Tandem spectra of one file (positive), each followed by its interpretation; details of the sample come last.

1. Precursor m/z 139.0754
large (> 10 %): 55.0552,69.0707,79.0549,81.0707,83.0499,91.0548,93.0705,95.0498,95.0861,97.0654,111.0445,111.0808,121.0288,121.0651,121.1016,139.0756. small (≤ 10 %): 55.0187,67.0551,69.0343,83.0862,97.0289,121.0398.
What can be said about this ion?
Ion C8H11O2+, likely [M+H]+ of C8H10O2; structure open. Confidence 0.96. tR 12.6 min.
Annotated peaks: 55.0187: C3H3O+ (C5H8O lost); 55.0552: C4H7+ (C4H4O2 lost); 67.0551: C5H7+ (C3H4O2 lost); 69.0343: C4H5O+ (C4H6O lost); 69.0707: C5H9+ (C3H2O2 lost); 79.0549: C6H7+ (C2H4O2 lost); 81.0707: C6H9+ (C2H2O2 lost); 83.0499: C5H7O+ (C3H4O lost); 83.0862: C6H11+ (C2O2 lost); 91.0548: C7H7+ (CH4O2 lost); 93.0705: C7H9+ (CH2O2 lost); 95.0498: C6H7O+ (C2H4O lost); 95.0861: C7H11+ (CO2 lost); 97.0289: C5H5O2+ (C3H6 lost); 97.0654: C6H9O+ (C2H2O lost); 111.0445: C6H7O2+ (C2H4 lost); 111.0808: C7H11O+ (CO lost); 121.0651: C8H9O+ (H2O lost); 139.0756: C8H11O2+ precursor

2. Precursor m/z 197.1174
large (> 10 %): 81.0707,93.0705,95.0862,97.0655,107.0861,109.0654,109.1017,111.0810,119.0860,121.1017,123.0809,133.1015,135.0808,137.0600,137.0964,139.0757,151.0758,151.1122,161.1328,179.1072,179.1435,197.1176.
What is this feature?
Composition C11H17O3+; not identified further. Confidence 1.00. tR 12.6 min.
Annotated peaks: 81.0707: C6H9+ (C5H8O3 lost); 93.0705: C7H9+ (C4H8O3 lost); 95.0862: C7H11+ (C4H6O3 lost); 97.0655: C6H9O+ (C5H8O2 lost); 107.0861: C8H11+ (C3H6O3 lost); 109.0654: C7H9O+ (C4H8O2 lost); 109.1017: C8H13+ (C3H4O3 lost); 111.0810: C7H11O+ (C4H6O2 lost); 119.0860: C9H11+ (C2H6O3 lost); 121.1017: C9H13+ (C2H4O3 lost); 123.0809: C8H11O+ (C3H6O2 lost); 133.1015: C10H13+ (CH2O2 + H2O lost); 135.0808: C9H11O+ (C2H6O2 lost); 137.0600: C8H9O2+ (C3H8O lost); 137.0964: C9H13O+ (C2H4O2 lost); 139.0757: C8H11O2+ (C3H6O lost); 151.0758: C9H11O2+ (C2H6O lost); 151.1122: C10H15O+ (CH2O2 lost); 179.1072: C11H15O2+ (H2O lost); 197.1176: C11H17O3+ precursor

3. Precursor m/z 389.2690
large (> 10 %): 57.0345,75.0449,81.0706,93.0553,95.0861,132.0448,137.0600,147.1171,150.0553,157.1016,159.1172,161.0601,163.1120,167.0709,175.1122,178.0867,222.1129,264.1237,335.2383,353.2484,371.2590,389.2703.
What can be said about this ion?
Composition C24H37O4+; not identified further. Likely class: Steroids and steroid derivatives. Confidence 1.00. tR 12.6 min.
Annotated peaks: 57.0345: C3H5O+; 75.0449: C3H7O2+; 81.0706: C6H9+; 93.0553: C3H9O3+; 95.0861: C7H11+; 137.0600: C8H9O2+; 147.1171: C11H15+; 157.1016: C12H13+; 159.1172: C12H15+; 161.0601: C10H9O2+; 163.1120: C11H15O+; 167.0709: C9H11O3+; 175.1122: C12H15O+; 335.2383: C24H31O+ (3 H2O lost); 353.2484: C24H33O2+ (2 H2O lost); 371.2590: C24H35O3+ (H2O lost); 389.2703: C24H37O4+ precursor

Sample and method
Source: Mus musculus
MS platform: Q-Exactive
Study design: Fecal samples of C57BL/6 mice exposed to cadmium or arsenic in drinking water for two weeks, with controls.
Time: 2 weeks exposure
Strain: C57BL/6
Method: nanoLC Q-Exactive positive DDA
Medium: drinking water
Material: feces
Data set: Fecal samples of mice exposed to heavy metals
